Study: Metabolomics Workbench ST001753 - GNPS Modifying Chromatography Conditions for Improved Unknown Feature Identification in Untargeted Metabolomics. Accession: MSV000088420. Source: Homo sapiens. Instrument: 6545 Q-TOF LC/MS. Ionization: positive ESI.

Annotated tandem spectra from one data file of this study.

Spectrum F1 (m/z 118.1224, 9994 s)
mid (5-30%) at m/z 74.0956 [C4H12N+ loss of C2H4O], 70.0665.
high (>30%) at m/z 118.1226 [C6H16NO+ precursor], 100.1124 [C6H14N+ loss of H2O], 72.0812 [C4H10N+ loss of C2H6O], 59.0734, 58.0655 [C3H8N+ loss of C3H8O], 46.0653 [C2H8N+ loss of C4H8O], 45.0341 [C2H5O+ loss of C4H11N], 44.0504 [C2H6N+ loss of C4H10O].
C6H15NO, seen as [M+H]+. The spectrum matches N,N-Diethylethanolamine, CCN(CC)CCO (MSI level 2). Compound class: Organic nitrogen compounds / Organonitrogen compounds.

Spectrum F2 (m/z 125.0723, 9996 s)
mid (5-30%) at m/z 107.0602 [C6H7N2+ loss of H2O], 97.0646, 84.0606, 70.0641 [C4H8N+ loss of C2HNO], 66.0343 [C4H4N+ loss of C2H5NO], 44.0131 [CH2NO+ loss of C5H7N], 43.0362.
high (>30%) at m/z 84.0435 [C4H6NO+ loss of C2H3N], 43.0183 [C2H3O+ loss of C4H6N2], 42.0345 [C2H4N+ loss of C4H5NO].
Composition C6H9N2O+; not identified further. (p = 0.91)

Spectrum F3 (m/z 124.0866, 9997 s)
low (<5%) at m/z 109.0252, 107.0689, 96.0802, 79.0565, 78.0404, 68.0561, 59.0594 [C2H7N2+ loss of C4H3N].
high (>30%) at m/z 124.0869 [C6H10N3+ precursor], 83.0611 [C4H7N2+ loss of C2H3N], 42.0345 [C2H4N+ loss of C4H6N2].
Composition C6H10N3+; not identified further. (p = 0.98)

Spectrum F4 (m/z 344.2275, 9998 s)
mid (5-30%) at m/z 275.1918, 238.1800, 210.1846 [C13H24NO+], 177.1119 [C8H17O4+ (piece *CCOCCOCCOCCO)], 99.0438 [C5H7O2+], 87.0428.
high (>30%) at m/z 133.0858 [C6H13O3+ (piece *CCOCCOCCO)], 89.0598 [C4H9O2+ (piece *CCOCCO)], 45.0452, 45.0343 [C2H5O+].
C14H30O8, seen as [M+NH4]+; assigned to heptaethylene glycol, OCCOCCOCCOCCOCCOCCOCCO. Class: Organooxygen compounds. (p = 0.97).
Chance of each structure for C14H30O8 [M+NH4]+: heptaethylene glycol, OCCOCCOCCOCCOCCOCCOCCO: 97%; none of these: 3%

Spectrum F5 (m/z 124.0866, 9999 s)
low (<5%) at m/z 82.0620, 79.0546, 64.9364.
mid (5-30%) at m/z 107.0602 [C6H7N2+ loss of NH3], 84.0437.
high (>30%) at m/z 124.0867 [C6H10N3+ precursor], 83.0604 [C4H7N2+ loss of C2H3N], 42.0345 [C2H4N+ loss of C4H6N2].
Composition C6H10N3+; not identified further. (p = 1.00)

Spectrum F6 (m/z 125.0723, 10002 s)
mid (5-30%) at m/z 84.0625, 81.0693, 59.0602 [C2H7N2+ loss of C4H2O], 56.0490 [C3H6N+ loss of C3H3NO], 55.0177 [C3H3O+ loss of C3H6N2], 44.0135 [CH2NO+ loss of C5H7N], 43.0182 [C2H3O+ loss of C4H6N2].
high (>30%) at m/z 125.0697 [C6H9N2O+ precursor], 84.0445 [C4H6NO+ loss of C2H3N], 42.0338 [C2H4N+ loss of C4H5NO].
Composition C6H9N2O+; not identified further. (p = 0.91)

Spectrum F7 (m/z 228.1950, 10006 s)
mid (5-30%) at m/z 175.1478 [C13H19+ loss of 2 H2O + NH3], 110.0357, 97.1015 [C7H13+], 67.0542 [C5H7+].
high (>30%) at m/z 109.1013 [C8H13+], 107.0834, 95.0852 [C7H11+], 83.0861 [C6H11+], 81.0700 [C6H9+], 55.0542 [C4H7+].
Composition C13H26NO2+; not identified further. (p = 1.00)

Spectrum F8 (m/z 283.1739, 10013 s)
low (<5%) at m/z 97.0634, 87.0430 [C4H7O2+], 72.0877, 69.0322.
mid (5-30%) at m/z 177.0889, 133.0837, 111.0463, 73.0392.
high (>30%) at m/z 89.0600 [C4H9O2+ (piece *CCOCCO)], 45.0342 [C2H5O+].
C12H26O7, seen as [M+H]+; assigned to Hexaethylene glycol, OCCOCCOCCOCCOCCOCCO. Class: Organooxygen compounds. (p = 0.95).
Chance of each structure for C12H26O7 [M+H]+: Hexaethylene glycol, OCCOCCOCCOCCOCCOCCO: 95%; none of these: 5%

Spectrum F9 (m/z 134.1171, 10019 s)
low (<5%) at m/z 116.0481, 81.0691 [C6H9+ loss of 2 H2O + NH3], 57.9337.
mid (5-30%) at m/z 107.0607, 91.0542, 77.0369, 64.9272, 46.0653 [C2H8N+ loss of C4H8O2], 44.0505.
high (>30%) at m/z 86.0967 [C5H12N+ loss of CH4O2].
Likely formula C6H15NO2 ([M+H]+, ion C6H16NO2+). (p = 0.93)

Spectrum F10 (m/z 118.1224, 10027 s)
low (<5%) at m/z 86.0960, 46.0659 [C2H8N+ loss of C4H8O].
mid (5-30%) at m/z 118.1239 [C6H16NO+ precursor], 100.1116 [C6H14N+ loss of H2O], 74.0958 [C4H12N+ loss of C2H4O].
high (>30%) at m/z 72.0812 [C4H10N+ loss of C2H6O], 59.0734, 58.0654 [C3H8N+ loss of C3H8O], 45.0342 [C2H5O+ loss of C4H11N], 44.0501 [C2H6N+ loss of C4H10O].
Formula C6H15NO, ion [M+H]+. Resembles N,N-Diethylethanolamine (CCN(CC)CCO) but not peak for peak; possibly an isomer. Belongs to Organic nitrogen compounds > Organonitrogen compounds.

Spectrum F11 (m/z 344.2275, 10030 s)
low (<5%) at m/z 133.0650 [C9H9O+].
mid (5-30%) at m/z 227.2102, 210.1803, 195.1201, 177.1107, 175.0950.
high (>30%) at m/z 133.0850 [C6H13O3+ (piece *CCOCCOCCO)], 89.0593 [C4H9O2+ (piece *CCOCCO)], 45.0440, 45.0341 [C2H5O+].
C14H30O8, seen as [M+NH4]+; assigned to heptaethylene glycol, OCCOCCOCCOCCOCCOCCOCCO. Class: Organooxygen compounds. (p = 0.96).
Chance of each structure for C14H30O8 [M+NH4]+: heptaethylene glycol, OCCOCCOCCOCCOCCOCCOCCO: 96%; none of these: 4%

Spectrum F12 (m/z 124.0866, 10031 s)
low (<5%) at m/z 80.0492 [C5H6N+ loss of CH4N2], 66.0334 [C4H4N+ loss of C2H6N2], 65.0043, 43.0184, 41.0388.
mid (5-30%) at m/z 107.0583.
high (>30%) at m/z 124.0868 [C6H10N3+ precursor], 83.0601 [C4H7N2+ loss of C2H3N], 42.0344 [C2H4N+ loss of C4H6N2].
Composition C6H10N3+; not identified further. (p = 1.00)

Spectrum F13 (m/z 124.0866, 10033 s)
low (<5%) at m/z 82.0733, 66.0334, 43.0190.
mid (5-30%) at m/z 107.0627.
high (>30%) at m/z 124.0868 [C6H10N3+ precursor], 83.0607 [C4H7N2+ loss of C2H3N], 42.0347 [C2H4N+ loss of C4H6N2].
Composition C6H10N3+; not identified further. (p = 1.00)

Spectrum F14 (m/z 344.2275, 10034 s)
mid (5-30%) at m/z 210.1849 [C13H24NO+], 159.0800 [C11H11O+], 91.0735, 64.9266, 44.0224, 43.0172 [C2H3O+].
high (>30%) at m/z 133.0859 [C6H13O3+ (piece *CCOCCOCCO)], 89.0597 [C4H9O2+ (piece *CCOCCO)], 45.0453, 45.0341 [C2H5O+].
C14H30O8, seen as [M+NH4]+; assigned to heptaethylene glycol, OCCOCCOCCOCCOCCOCCOCCO. Class: Organooxygen compounds. (p = 0.94).
Chance of each structure for C14H30O8 [M+NH4]+: heptaethylene glycol, OCCOCCOCCOCCOCCOCCOCCO: 94%; none of these: 6%

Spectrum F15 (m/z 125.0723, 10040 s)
mid (5-30%) at m/z 125.0742, 105.0729, 96.0680, 83.0605 [C4H7N2+ loss of C2H2O], 79.0560, 65.0375 [C5H5+ loss of CH4N2O], 53.0374, 43.0191.
high (>30%) at m/z 84.0450 [C4H6NO+ loss of C2H3N], 42.0346 [C2H4N+ loss of C4H5NO].
Composition C6H9N2O+; not identified further. (p = 0.91)

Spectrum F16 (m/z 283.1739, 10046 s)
low (<5%) at m/z 265.1047, 177.0863, 167.1033, 145.1017 [C11H13+], 83.0864 [C6H11+].
mid (5-30%) at m/z 133.0883, 73.0396, 55.0541 [C4H7+].
high (>30%) at m/z 89.0599 [C4H9O2+ (piece *CCOCCO)], 45.0340 [C2H5O+].
C12H26O7, seen as [M+H]+; assigned to Hexaethylene glycol, OCCOCCOCCOCCOCCOCCO. Class: Organooxygen compounds. (p = 0.94).
Chance of each structure for C12H26O7 [M+H]+: Hexaethylene glycol, OCCOCCOCCOCCOCCOCCO: 94%; none of these: 6%

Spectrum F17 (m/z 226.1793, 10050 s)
mid (5-30%) at m/z 147.1081.
high (>30%) at m/z 211.1145, 163.1471 [C12H19+ loss of CH5NO2], 141.0915 [C8H13O2+ loss of C5H11N], 107.0869, 93.0709, 81.0692 [C6H9+], 69.0690 [C5H9+], 57.0688, 43.0536 [C3H7+].
Composition C13H24NO2+; not identified further. (p = 0.96)

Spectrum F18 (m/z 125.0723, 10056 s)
low (<5%) at m/z 82.0540, 44.0494 [C2H6N+ loss of C4H3NO].
mid (5-30%) at m/z 125.0690, 123.0229, 110.0545, 107.0611 [C6H7N2+ loss of H2O], 83.0600 [C4H7N2+ loss of C2H2O], 43.0178 [C2H3O+ loss of C4H6N2].
high (>30%) at m/z 84.0443 [C4H6NO+ loss of C2H3N], 42.0338 [C2H4N+ loss of C4H5NO].
Composition C6H9N2O+; not identified further. (p = 0.91)

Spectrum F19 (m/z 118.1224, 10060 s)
mid (5-30%) at m/z 118.1231 [C6H16NO+ precursor], 92.0580, 46.0659 [C2H8N+ loss of C4H8O].
high (>30%) at m/z 100.1120 [C6H14N+ loss of H2O], 74.0965 [C4H12N+ loss of C2H4O], 72.0812 [C4H10N+ loss of C2H6O], 59.0735, 58.0658 [C3H8N+ loss of C3H8O], 45.0338 [C2H5O+ loss of C4H11N], 44.0503 [C2H6N+ loss of C4H10O].
[M+H]+ of N,N-Diethylethanolamine (C6H15NO); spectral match. CCN(CC)CCO. (Organonitrogen compounds)

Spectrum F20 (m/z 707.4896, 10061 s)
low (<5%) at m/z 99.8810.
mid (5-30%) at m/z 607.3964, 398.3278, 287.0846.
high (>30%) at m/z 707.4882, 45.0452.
Unknown.

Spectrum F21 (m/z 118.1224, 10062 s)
low (<5%) at m/z 62.9274, 46.0667.
mid (5-30%) at m/z 118.1228 [C6H16NO+ precursor], 74.0963 [C4H12N+ loss of C2H4O].
high (>30%) at m/z 100.1119 [C6H14N+ loss of H2O], 72.0812 [C4H10N+ loss of C2H6O], 59.0731, 58.0656 [C3H8N+ loss of C3H8O], 45.0340 [C2H5O+ loss of C4H11N], 44.0502 [C2H6N+ loss of C4H10O].
N,N-Diethylethanolamine, C6H15NO, [M+H]+, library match (level 2). SMILES CCN(CC)CCO. Belongs to Organonitrogen compounds.

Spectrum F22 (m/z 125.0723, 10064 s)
mid (5-30%) at m/z 107.0612 [C6H7N2+ loss of H2O], 107.0473, 84.0641, 79.0526, 58.0661, 55.0189, 43.0185 [C2H3O+ loss of C4H6N2], 41.0380 [C3H5+ loss of C3H4N2O].
high (>30%) at m/z 84.0444 [C4H6NO+ loss of C2H3N], 42.0339 [C2H4N+ loss of C4H5NO].
Composition C6H9N2O+; not identified further. (p = 0.91)

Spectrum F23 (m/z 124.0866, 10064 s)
mid (5-30%) at m/z 107.0614, 77.0379, 66.0340 [C4H4N+ loss of C2H6N2].
high (>30%) at m/z 124.0867 [C6H10N3+ precursor], 83.0605 [C4H7N2+ loss of C2H3N], 42.0346 [C2H4N+ loss of C4H6N2].
Composition C6H10N3+; not identified further. (p = 1.00)

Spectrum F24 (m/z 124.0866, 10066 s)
low (<5%) at m/z 92.0501, 84.0428, 80.0488 [C5H6N+ loss of CH4N2], 77.0391.
mid (5-30%) at m/z 107.0579, 106.0642, 66.0338 [C4H4N+ loss of C2H6N2].
high (>30%) at m/z 124.0866 [C6H10N3+ precursor], 83.0604 [C4H7N2+ loss of C2H3N], 42.0343 [C2H4N+ loss of C4H6N2].
Composition C6H10N3+; not identified further. (p = 1.00)

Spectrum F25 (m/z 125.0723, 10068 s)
low (<5%) at m/z 83.0593, 69.0439.
mid (5-30%) at m/z 125.0697 [C6H9N2O+ precursor], 108.0627, 107.0605 [C6H7N2+ loss of H2O], 84.0628, 77.0381, 43.0293.
high (>30%) at m/z 84.0440 [C4H6NO+ loss of C2H3N], 42.0345 [C2H4N+ loss of C4H5NO].
Composition C6H9N2O+; not identified further. (p = 0.91)

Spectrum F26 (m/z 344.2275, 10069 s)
mid (5-30%) at m/z 282.2534, 210.1853 [C13H24NO+], 177.1093, 87.0435 [C4H7O2+], 59.0613, 58.0685.
high (>30%) at m/z 133.0857 [C6H13O3+ (piece *CCOCCOCCO)], 89.0601 [C4H9O2+ (piece *CCOCCO)], 45.0447, 45.0344 [C2H5O+].
C14H30O8, seen as [M+NH4]+; assigned to heptaethylene glycol, OCCOCCOCCOCCOCCOCCOCCO. Class: Organooxygen compounds. (p = 0.95).
Chance of each structure for C14H30O8 [M+NH4]+: heptaethylene glycol, OCCOCCOCCOCCOCCOCCOCCO: 95%; none of these: 5%

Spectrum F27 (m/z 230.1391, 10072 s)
low (<5%) at m/z 172.0847, 90.0916, 62.0601.
mid (5-30%) at m/z 189.1105, 148.0851, 124.0872 [C6H10N3+], 107.0606 [C6H7N2+], 82.0649 [C5H8N+], 42.0335 [C2H4N+].
high (>30%) at m/z 230.1392 [C12H16N5+ precursor].
Composition C12H16N5+; not identified further. Class: Diazines. (p = 0.94)

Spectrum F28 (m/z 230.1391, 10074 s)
mid (5-30%) at m/z 189.1160, 172.7870, 149.0812 [C7H9N4+ loss of C5H7N], 148.0862 [C8H10N3+ loss of C4H6N2], 124.0867 [C6H10N3+], 107.0599 [C6H7N2+], 82.0627, 66.0346 [C4H4N+], 42.0345 [C2H4N+].
high (>30%) at m/z 230.1394 [C12H16N5+ precursor].
Composition C12H16N5+; not identified further. Class: Diazines. (p = 0.94)

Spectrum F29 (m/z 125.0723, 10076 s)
low (<5%) at m/z 107.0592.
mid (5-30%) at m/z 84.0618, 80.0501 [C5H6N+ loss of CH3NO], 69.0444 [C3H5N2+ loss of C3H4O], 67.0290 [C3H3N2+ loss of C3H6O], 57.0692 [C4H9+ loss of C2N2O], 55.0550 [C4H7+ loss of C2H2N2O], 43.0190.
high (>30%) at m/z 84.0442 [C4H6NO+ loss of C2H3N], 42.0343 [C2H4N+ loss of C4H5NO].
Composition C6H9N2O+; not identified further. (p = 0.91)

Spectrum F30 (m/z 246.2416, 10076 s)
low (<5%) at m/z 229.0283, 202.2176 [C12H28NO+ loss of C2H4O], 101.0561.
mid (5-30%) at m/z 228.2324 [C14H30NO+ loss of H2O], 164.1053, 124.0870, 71.0863 [C5H11+], 43.0541 [C3H7+].
high (>30%) at m/z 246.2407 [C14H32NO2+ precursor], 88.0752.
Composition C14H32NO2+; not identified further. Class: Fatty Acyls. (p = 1.00)

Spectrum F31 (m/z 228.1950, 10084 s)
mid (5-30%) at m/z 81.0718, 71.0866, 70.0651 [C4H8N+].
high (>30%) at m/z 211.0914, 175.1473 [C13H19+ loss of 2 H2O + NH3], 133.1045, 109.1016 [C8H13+], 95.0863 [C7H11+], 67.0543 [C5H7+], 55.0550 [C4H7+].
Composition C13H26NO2+; not identified further. (p = 1.00)

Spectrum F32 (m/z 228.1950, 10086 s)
mid (5-30%) at m/z 176.1431 [C12H18N+ loss of CH8O2], 83.0859 [C6H11+], 79.0528, 74.0606 [C3H8NO+], 67.0541 [C5H7+].
high (>30%) at m/z 109.1009 [C8H13+], 95.0850 [C7H11+], 93.0690 [C7H9+], 81.0692 [C6H9+], 55.0549 [C4H7+].
Composition C13H26NO2+; not identified further. (p = 1.00)

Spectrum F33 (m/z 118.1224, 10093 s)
mid (5-30%) at m/z 118.1230 [C6H16NO+ precursor], 74.0968 [C4H12N+ loss of C2H4O], 70.0653 [C4H8N+ loss of C2H8O], 46.0663.
high (>30%) at m/z 100.1123 [C6H14N+ loss of H2O], 72.0810 [C4H10N+ loss of C2H6O], 59.0731, 58.0656 [C3H8N+ loss of C3H8O], 45.0341 [C2H5O+ loss of C4H11N], 44.0501 [C2H6N+ loss of C4H10O].
C6H15NO, seen as [M+H]+. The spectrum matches N,N-Diethylethanolamine, C(CO)N(CC)CC (MSI level 2). Belongs to Organic nitrogen compounds > Organonitrogen compounds.

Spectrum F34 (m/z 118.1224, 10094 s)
low (<5%) at m/z 70.0657 [C4H8N+ loss of C2H8O], 62.9298.
mid (5-30%) at m/z 118.1215 [C6H16NO+ precursor], 74.0960 [C4H12N+ loss of C2H4O].
high (>30%) at m/z 100.1121 [C6H14N+ loss of H2O], 72.0811 [C4H10N+ loss of C2H6O], 59.0734, 58.0659 [C3H8N+ loss of C3H8O], 45.0342 [C2H5O+ loss of C4H11N], 44.0505 [C2H6N+ loss of C4H10O].
Level 2: N,N-Diethylethanolamine | C6H15NO | [M+H]+ | CCN(CC)CCO. Compound class: Organonitrogen compounds.

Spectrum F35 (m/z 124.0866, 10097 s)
low (<5%) at m/z 109.0503, 96.0786, 79.0547, 68.0141, 43.0181.
mid (5-30%) at m/z 107.0613.
high (>30%) at m/z 124.0869 [C6H10N3+ precursor], 83.0604 [C4H7N2+ loss of C2H3N], 42.0346 [C2H4N+ loss of C4H6N2].
Composition C6H10N3+; not identified further. (p = 1.00)

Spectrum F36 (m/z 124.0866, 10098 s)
low (<5%) at m/z 107.0619, 106.0667, 80.0485 [C5H6N+ loss of CH4N2], 79.0542, 68.0496 [C4H6N+ loss of C2H4N2], 66.0339 [C4H4N+ loss of C2H6N2], 43.0542 [C3H7+ loss of C3H3N3].
high (>30%) at m/z 124.0871 [C6H10N3+ precursor], 83.0601 [C4H7N2+ loss of C2H3N], 42.0347 [C2H4N+ loss of C4H6N2].
Composition C6H10N3+; not identified further. (p = 1.00)

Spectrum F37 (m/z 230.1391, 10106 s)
low (<5%) at m/z 214.0920, 189.1124 [C10H13N4+ loss of C2H3N], 59.0605 [C2H7N2+].
mid (5-30%) at m/z 149.0815 [C7H9N4+ loss of C5H7N], 148.0850, 107.0592, 82.0651 [C5H8N+], 43.0539 [C3H7+].
high (>30%) at m/z 230.1383 [C12H16N5+ precursor], 124.0868 [C6H10N3+].
Composition C12H16N5+; not identified further. Class: Diazines. (p = 0.94)

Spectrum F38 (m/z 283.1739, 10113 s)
low (<5%) at m/z 265.1936, 195.1327, 115.0858.
mid (5-30%) at m/z 177.0886, 133.0843, 111.1153, 109.0653 [C7H9O+], 87.0440 [C4H7O2+].
high (>30%) at m/z 89.0600 [C4H9O2+ (piece *CCOCCO)], 45.0344 [C2H5O+].
C12H26O7, seen as [M+H]+; assigned to Hexaethylene glycol, OCCOCCOCCOCCOCCOCCO. Class: Organooxygen compounds. (p = 0.94).
Chance of each structure for C12H26O7 [M+H]+: Hexaethylene glycol, OCCOCCOCCOCCOCCOCCO: 94%; none of these: 6%
